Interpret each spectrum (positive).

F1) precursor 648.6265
95.085:0.143 C7H11+
97.101:0.133 C7H13+
109.101:0.162 C8H13+
111.116:0.134 C8H15+
123.116:0.129 C9H15+
264.268:0.456 C18H34N+
282.279:0.248 C18H36NO+
284.294:0.178 C18H38NO+
630.616:0.542 C42H80NO2+ (loss of H2O)
648.620:1.000 C42H82NO3+ (precursor)
Fragments are those of a ceramide. Mass fits Cer 18:1;O2/24:1, C42H81NO3, as [M+H]+. Double-bond positions are not determined. Eluted at 64.2 min.

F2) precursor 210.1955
96.080:0.107 C6H10N+ (loss of C6H14N2)
98.096:0.233 C6H12N+ (loss of C6H12N2)
113.107:0.099 C6H13N2+ (loss of C6H11N)
138.127:0.306 C9H16N+ (loss of C3H8N2)
148.111:0.053
150.091:0.046
150.127:0.051 C10H16N+ (loss of C2H8N2)
153.138:1.000 C9H17N2+ (loss of C3H7N)
193.169:0.103 C12H21N2+ (loss of NH3)
210.193:0.049
Ion C12H24N3+, likely [M+H]+ of C12H23N3; structure open. Confidence 0.85. Eluted at 64.3 min.

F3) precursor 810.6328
95.085:0.118 C7H11+
109.101:0.089 C8H13+
121.101:0.054 C9H13+
146.981:0.057
184.073:0.432 C5H15NO4P+
294.314:0.131 C20H40N+
392.291:0.186 C20H43NO4P+
419.350:1.000 C27H47O3+
421.366:0.362 C27H49O3+
423.382:0.111 C27H51O3+
Ion C47H89NO7P+, likely [M+H]+ of C47H88NO7P; structure open. Likely class: Glycerophospholipids. Confidence 0.95. Eluted at 64.4 min.

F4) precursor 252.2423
96.081:0.038
98.096:0.053 C6H12N+ (loss of C9H18N2)
138.127:0.049 C9H16N+ (loss of C6H14N2)
140.143:1.000 C9H18N+ (loss of C6H12N2)
153.138:0.444 C9H17N2+ (loss of C6H13N)
180.174:0.063 C12H22N+ (loss of C3H8N2)
195.185:0.175 C12H23N2+ (loss of C3H7N)
Ion C15H30N3+, likely [M+H]+ of C15H29N3; structure open. Confidence 0.98. Eluted at 64.5 min.

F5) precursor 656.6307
252.268:0.120 C17H34N+
264.268:1.000 C18H34N+
282.279:0.212 C18H36NO+
290.283:0.115 C20H36N+
292.299:0.171 C20H38N+
310.310:0.035
638.622:0.031
656.631:0.048 C44H82NO2+ (precursor)
Level 3: Cer 18:1;O2/26:2 | C44H83NO3 | [M+H-H2O]+. Double-bond positions are not determined. Eluted at 64.5 min.

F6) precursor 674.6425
95.085:0.248 C7H11+
109.101:0.240 C8H13+
121.101:0.147 C9H13+
264.268:1.000 C18H34N+
282.278:0.222 C18H36NO+
292.298:0.221 C20H38N+
310.310:0.191 C20H40NO+
311.258:0.237 C19H35O3+
656.623:0.147
674.638:0.349 C44H84NO3+ (precursor)
Cer 18:1;O2/26:2, C44H83NO3, [M+H]+; ceramide by its class-specific fragments. Double-bond positions are not determined. Eluted at 64.5 min.

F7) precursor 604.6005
224.237:0.122 C15H30N+
236.237:1.000 C16H30N+
250.252:0.032
252.268:0.101 C17H34N+
254.247:0.192 C16H32NO+
264.268:0.805 C18H34N+
282.279:0.166 C18H36NO+
ceramide; Cer 40:1;O2; C40H79NO3; [M+H-H2O]+. Eluted at 64.6 min.

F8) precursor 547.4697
95.085:0.735 C7H11+
97.101:0.450 C7H13+
109.101:0.387 C8H13+
121.101:0.715 C9H13+
123.117:0.332 C9H15+
135.116:0.655 C10H15+
149.132:0.283 C11H17+
219.210:0.273 C16H27+
237.221:0.564 C16H29O+
547.471:1.000 C35H63O4+ (precursor)
Ion formula C35H63O4+; adduct and structure open. Likely class: Glycerolipids. Confidence 0.97. Eluted at 65.1 min.

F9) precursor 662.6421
95.085:0.358 C7H11+
97.101:0.176 C7H13+
109.100:0.193 C8H13+
121.102:0.188 C9H13+
123.116:0.188 C9H15+
135.117:0.134 C10H15+
137.132:0.189 C10H17+
264.268:1.000 C18H34N+
282.277:0.192 C18H36NO+
644.623:0.269
Fragments are those of a ceramide. Mass fits Cer 18:1;O2/25:1, C43H83NO3, as [M+H]+. Double-bond positions are not determined. Eluted at 65.1 min.

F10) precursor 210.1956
96.081:0.122 C6H10N+ (loss of C6H14N2)
98.096:0.211 C6H12N+ (loss of C6H12N2)
113.107:0.102 C6H13N2+ (loss of C6H11N)
138.127:0.326 C9H16N+ (loss of C3H8N2)
148.111:0.045
150.127:0.042 C10H16N+ (loss of C2H8N2)
153.138:1.000 C9H17N2+ (loss of C3H7N)
164.106:0.042
168.137:0.034
193.169:0.079 C12H21N2+ (loss of NH3)
Ion C12H24N3+, likely [M+H]+ of C12H23N3; structure open. Confidence 0.85. Eluted at 65.3 min.

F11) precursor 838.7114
184.073:0.351
207.997:0.123
252.268:0.217 C17H34N+
264.268:1.000 C18H34N+
282.278:0.093 C18H36NO+
449.397:0.153 C29H53O3+
655.618:0.248 C41H83O5+ (loss of C9H13NO3)
658.648:0.093 C44H84NO2+ (loss of C6H12O6)
773.540:0.104
779.612:0.091
Head-group and chain ions give hexosylceramide: HexCer 18:1;O2/26:1, C50H95NO8, [M+H]+. Eluted at 65.4 min.

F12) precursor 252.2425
96.081:0.045 C6H10N+ (loss of C9H20N2)
98.096:0.052 C6H12N+ (loss of C9H18N2)
138.127:0.057 C9H16N+ (loss of C6H14N2)
140.143:1.000 C9H18N+ (loss of C6H12N2)
153.138:0.440 C9H17N2+ (loss of C6H13N)
180.174:0.068 C12H22N+ (loss of C3H8N2)
195.185:0.181 C12H23N2+ (loss of C3H7N)
Ion C15H30N3+, likely [M+H]+ of C15H29N3; structure open. Confidence 0.98. Eluted at 65.5 min.

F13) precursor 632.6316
252.268:0.080 C17H34N+
264.268:0.646 C18H34N+
280.299:0.118 C19H38N+
282.278:0.130 C18H36NO+
292.299:1.000 C20H38N+
310.310:0.201 C20H40NO+
614.622:0.033
Cer 42:1;O2, C42H83NO3, [M+H-H2O]+; ceramide by its class-specific fragments. Eluted at 65.9 min.

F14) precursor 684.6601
95.085:0.101 C7H11+
109.101:0.092 C8H13+
183.174:0.096 C12H23O+
252.268:0.114 C17H34N+
264.268:1.000 C18H34N+
282.279:0.192 C18H36NO+
290.284:0.086 C20H36N+
292.299:0.158 C20H38N+
439.377:0.351
467.409:0.558
Fragments are those of a ceramide. Mass fits Cer 18:1;O2/28:2, C46H87NO3, as [M+H-H2O]+. Double-bond positions are not determined. Eluted at 66.2 min.

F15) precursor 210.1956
96.081:0.038
98.096:0.185 C6H12N+ (loss of C6H12N2)
113.107:0.129 C6H13N2+ (loss of C6H11N)
138.127:0.461 C9H16N+ (loss of C3H8N2)
148.112:0.038
150.091:0.035
150.127:0.042 C10H16N+ (loss of C2H8N2)
153.138:1.000 C9H17N2+ (loss of C3H7N)
193.170:0.068 C12H21N2+ (loss of NH3)
210.195:0.170 C12H24N3+ (precursor)
Ion C12H24N3+, likely [M+H]+ of C12H23N3; structure open. Confidence 0.85. Eluted at 66.3 min.

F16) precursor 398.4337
310.346:0.681 C21H44N+ (loss of C5H12O)
311.354:0.076
312.362:0.051 C21H46N+ (loss of C5H10O)
328.357:0.492 C21H46NO+ (loss of C5H10)
338.377:0.027
354.408:0.026
398.435:1.000 C26H56NO+ (precursor)
Ion formula C26H56NO+; adduct and structure open. Confidence 0.99. Eluted at 66.7 min.

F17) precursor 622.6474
267.268:0.142 C18H35O+
268.299:0.078 C18H38N+
280.299:0.045 C19H38N+
284.294:0.039 C18H38NO+
298.310:0.254 C19H40NO+
312.325:0.104 C20H42NO+
323.330:0.121 C22H43O+
354.372:0.175 C23H48NO+
604.638:0.510 C41H82NO+ (loss of H2O)
622.648:1.000 C41H84NO2+ (precursor)
Ion C41H84NO2+, likely [M+H]+ of C41H83NO2; structure open. Confidence 0.88. Eluted at 66.7 min.

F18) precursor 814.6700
184.073:1.000 C5H15NO4P+
185.077:0.045
392.291:0.031
423.382:0.202 C27H51O3+
451.413:0.144 C29H55O3+
Formula only (level 4): ion C47H93NO7P+; adduct uncertain. Eluted at 67.1 min.

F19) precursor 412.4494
282.315:0.652 C19H40N+ (loss of C8H18O)
283.323:0.062
284.331:0.313 C19H42N+ (loss of C8H16O)
300.325:1.000 C19H42NO+ (loss of C8H16)
368.424:0.032
412.450:0.506 C27H58NO+ (precursor)
Ion C27H58NO+, likely [M]+ of C27H58NO; structure open. Likely class: Organonitrogen compounds. Confidence 0.92. Eluted at 67.1 min.

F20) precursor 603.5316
95.085:0.514 C7H11+
97.101:0.312 C7H13+
109.101:0.378 C8H13+
111.117:0.173 C8H15+
121.101:0.318 C9H13+
123.117:0.176 C9H15+
135.116:0.336 C10H15+
149.132:0.167 C11H17+
265.252:0.405 C18H33O+
603.534:1.000 C39H71O4+ (precursor)
Ion formula C39H71O4+; adduct and structure open. Likely class: Glycerolipids. Confidence 1.00. Eluted at 67.2 min.

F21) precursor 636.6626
95.085:0.859 C7H11+
97.101:0.546 C7H13+
109.101:0.623 C8H13+
111.116:0.274 C8H15+
123.117:0.349 C9H15+
137.132:0.186 C10H17+
267.268:0.195 C18H35O+
352.363:0.179
352.388:0.196
618.652:1.000 C42H84NO+ (loss of H2O)
Ion formula C42H86NO2+; adduct and structure open. Confidence 0.93. Eluted at 67.2 min.

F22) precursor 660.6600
280.299:0.128 C19H38N+
292.299:1.000 C20H38N+
310.310:0.215 C20H40NO+
Ion formula C44H86NO2+; adduct and structure open. Likely class: Sphingolipids. Confidence 1.00. Eluted at 67.3 min.

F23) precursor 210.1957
96.081:0.048 C6H10N+ (loss of C6H14N2)
98.096:0.182 C6H12N+ (loss of C6H12N2)
113.107:0.124 C6H13N2+ (loss of C6H11N)
138.127:0.467 C9H16N+ (loss of C3H8N2)
148.111:0.034
150.091:0.037
153.138:1.000 C9H17N2+ (loss of C3H7N)
193.169:0.102 C12H21N2+ (loss of NH3)
210.195:0.184 C12H24N3+ (precursor)
Ion C12H24N3+, likely [M+H]+ of C12H23N3; structure open. Confidence 0.85. Eluted at 67.3 min.

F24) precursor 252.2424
96.081:0.032
98.096:0.043 C6H12N+ (loss of C9H18N2)
138.127:0.058 C9H16N+ (loss of C6H14N2)
140.143:1.000 C9H18N+ (loss of C6H12N2)
153.138:0.448 C9H17N2+ (loss of C6H13N)
155.154:0.033
180.174:0.076 C12H22N+ (loss of C3H8N2)
195.185:0.170 C12H23N2+ (loss of C3H7N)
252.244:0.056 C15H30N3+ (precursor)
Ion C15H30N3+, likely [M+H]+ of C15H29N3; structure open. Confidence 0.98. Eluted at 67.6 min.

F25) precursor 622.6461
95.085:0.097 C7H11+
97.101:0.066 C7H13+
109.101:0.085 C8H13+
123.116:0.043 C9H15+
267.267:1.000 C18H35O+
310.310:0.043 C20H40NO+
323.330:0.833 C22H43O+
326.376:0.049 C22H48N+
366.373:0.047 C24H48NO+
604.634:0.145 C41H82NO+ (loss of H2O)
Best ion formula, uncertain: C41H84NO2+. Confidence 0.86. Eluted at 67.8 min.

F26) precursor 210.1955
96.081:0.039
98.096:0.226 C6H12N+ (loss of C6H12N2)
113.107:0.136 C6H13N2+ (loss of C6H11N)
138.127:0.486 C9H16N+ (loss of C3H8N2)
148.112:0.035
150.127:0.044 C10H16N+ (loss of C2H8N2)
153.138:1.000 C9H17N2+ (loss of C3H7N)
164.107:0.035
193.170:0.082 C12H21N2+ (loss of NH3)
210.195:0.190 C12H24N3+ (precursor)
Ion C12H24N3+, likely [M+H]+ of C12H23N3; structure open. Confidence 0.85. Eluted at 68.3 min.

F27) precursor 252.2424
98.096:0.045 C6H12N+ (loss of C9H18N2)
138.127:0.060 C9H16N+ (loss of C6H14N2)
140.143:1.000 C9H18N+ (loss of C6H12N2)
153.138:0.465 C9H17N2+ (loss of C6H13N)
155.154:0.031
180.174:0.096 C12H22N+ (loss of C3H8N2)
195.185:0.163 C12H23N2+ (loss of C3H7N)
252.244:0.076 C15H30N3+ (precursor)
Ion C15H30N3+, likely [M+H]+ of C15H29N3; structure open. Confidence 0.98. Eluted at 68.6 min.

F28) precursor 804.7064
95.085:0.239 C7H11+
109.101:0.220 C8H13+
184.073:0.306 C9H12O4+•
266.284:0.214 C18H36N+
284.294:0.351 C18H38NO+
302.304:0.173 C18H40NO2+
505.424:0.198 C32H57O4+
507.440:0.241 C32H59O4+
522.523:1.000 C34H68NO2+
533.455:0.349 C34H61O4+
The ion is best explained as C50H94NO6+. Eluted at 68.7 min.

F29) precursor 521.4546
95.085:0.802 C7H11+
97.101:0.344 C7H13+
109.101:0.523 C8H13+
111.117:0.208 C8H15+
121.101:0.353 C9H13+
123.117:0.305 C9H15+
135.117:0.334 C10H15+
211.205:0.185 C14H27O+
237.221:0.186 C16H29O+
521.456:1.000 C33H61O4+ (precursor)
Ion formula C33H61O4+; adduct and structure open. Confidence 1.00. Eluted at 68.8 min.

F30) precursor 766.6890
95.085:0.213 C7H11+
109.101:0.161 C8H13+
211.205:0.116 C14H27O+
467.408:0.328 C29H55O4+
493.423:0.440 C31H57O4+
495.440:0.599 C31H59O4+
521.455:1.000 C33H61O4+
523.470:0.131 C33H63O4+
549.486:0.445 C35H65O4+
577.517:0.123 C37H69O4+ (loss of C10H23NO2)
[M+NH4]+ of TG 44:1, C47H88O6 (rule-based lipid annotation). Eluted at 68.9 min.

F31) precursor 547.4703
95.085:0.833 C7H11+
97.101:0.492 C7H13+
107.085:0.250 C8H11+
109.101:0.464 C8H13+
121.101:0.765 C9H13+
123.116:0.375 C9H15+
135.116:0.674 C10H15+
149.132:0.292 C11H17+
237.221:0.364 C16H29O+
547.470:1.000 C35H63O4+ (precursor)
Ion formula C35H63O4+; adduct and structure open. Likely class: Glycerolipids. Confidence 0.97. Eluted at 69.0 min.

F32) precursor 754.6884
95.085:1.000 C7H11+
97.101:0.249 C7H13+
109.101:0.643 C8H13+
123.116:0.343 C9H15+
137.132:0.149 C10H17+
211.205:0.183 C14H27O+
481.424:0.352 C30H57O4+
495.440:0.287 C31H59O4+
509.455:0.611 C32H61O4+
523.470:0.168 C33H63O4+
triacylglycerol; TG 43:0; C46H88O6; [M+NH4]+. Eluted at 69.3 min.

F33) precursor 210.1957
96.081:0.041 C6H10N+ (loss of C6H14N2)
98.096:0.172 C6H12N+ (loss of C6H12N2)
113.107:0.127 C6H13N2+ (loss of C6H11N)
138.127:0.455 C9H16N+ (loss of C3H8N2)
148.112:0.038
150.127:0.041 C10H16N+ (loss of C2H8N2)
153.138:1.000 C9H17N2+ (loss of C3H7N)
193.170:0.079 C12H21N2+ (loss of NH3)
210.195:0.167 C12H24N3+ (precursor)
Ion C12H24N3+, likely [M+H]+ of C12H23N3; structure open. Confidence 0.85. Eluted at 69.4 min.

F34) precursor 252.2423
98.096:0.042 C6H12N+ (loss of C9H18N2)
138.127:0.054 C9H16N+ (loss of C6H14N2)
140.143:1.000 C9H18N+ (loss of C6H12N2)
153.138:0.477 C9H17N2+ (loss of C6H13N)
155.154:0.037
180.174:0.103 C12H22N+ (loss of C3H8N2)
195.185:0.166 C12H23N2+ (loss of C3H7N)
252.243:0.084 C15H30N3+ (precursor)
Ion C15H30N3+, likely [M+H]+ of C15H29N3; structure open. Confidence 0.98. Eluted at 69.7 min.

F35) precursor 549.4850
95.085:0.731 C7H11+
97.101:0.377 C7H13+
109.101:0.497 C8H13+
111.117:0.166 C8H15+
121.101:0.325 C9H13+
123.116:0.281 C9H15+
135.116:0.324 C10H15+
137.132:0.162 C10H17+
149.132:0.152 C11H17+
549.486:1.000 C35H65O4+ (precursor)
Ion C35H65O4+, likely [M+H-H2O]+ of C35H66O5; structure open. Likely class: Glycerolipids. Confidence 0.92. Eluted at 69.9 min.

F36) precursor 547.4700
95.085:0.151 C7H11+
97.101:0.080 C7H13+
109.101:0.099 C8H13+
121.101:0.133 C9H13+
123.117:0.075 C9H15+
135.117:0.121 C10H15+
137.132:0.059 C10H17+
219.210:0.071 C16H27+
237.221:0.133 C16H29O+
547.471:1.000 C35H63O4+ (precursor)
Ion formula C35H63O4+; adduct and structure open. Likely class: Glycerolipids. Confidence 0.97. Eluted at 70.0 min.

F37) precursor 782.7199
95.085:0.272 C7H11+
109.101:0.201 C8H13+
123.117:0.150 C9H15+
211.205:0.107 C14H27O+
239.236:0.110 C16H31O+
495.439:0.194 C31H59O4+
509.455:1.000 C32H61O4+
523.471:0.710 C33H63O4+
537.486:0.848 C34H65O4+
551.503:0.186 C35H67O4+
Lipid: TG 45:0 (C48H92O6, [M+NH4]+). Sum composition; the individual chains are not resolved. Eluted at 70.1 min.

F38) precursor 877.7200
95.085:0.416 C7H11+
109.101:0.202 C8H13+
121.101:0.210 C9H13+
135.116:0.217 C10H15+
573.486:0.295
575.501:0.324
595.468:0.195
597.483:0.231
601.516:0.233
877.721:1.000 C55H98NaO6+ (precursor)
Ion C55H98NaO6+, likely [M+Na]+ of C55H98O6; structure open. Likely class: Glycerolipids. Confidence 0.94. Eluted at 70.2 min.

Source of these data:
Sample origin: Homo sapiens
Instrument: LTQ Orbitrap Velos
Study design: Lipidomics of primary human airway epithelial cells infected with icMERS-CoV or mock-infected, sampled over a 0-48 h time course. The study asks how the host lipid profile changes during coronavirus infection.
Time: 36 h
Treatment: icMERS-CoV infection
Method: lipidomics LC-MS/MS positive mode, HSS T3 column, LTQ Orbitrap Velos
Material: primary human airway epithelial cells
Project: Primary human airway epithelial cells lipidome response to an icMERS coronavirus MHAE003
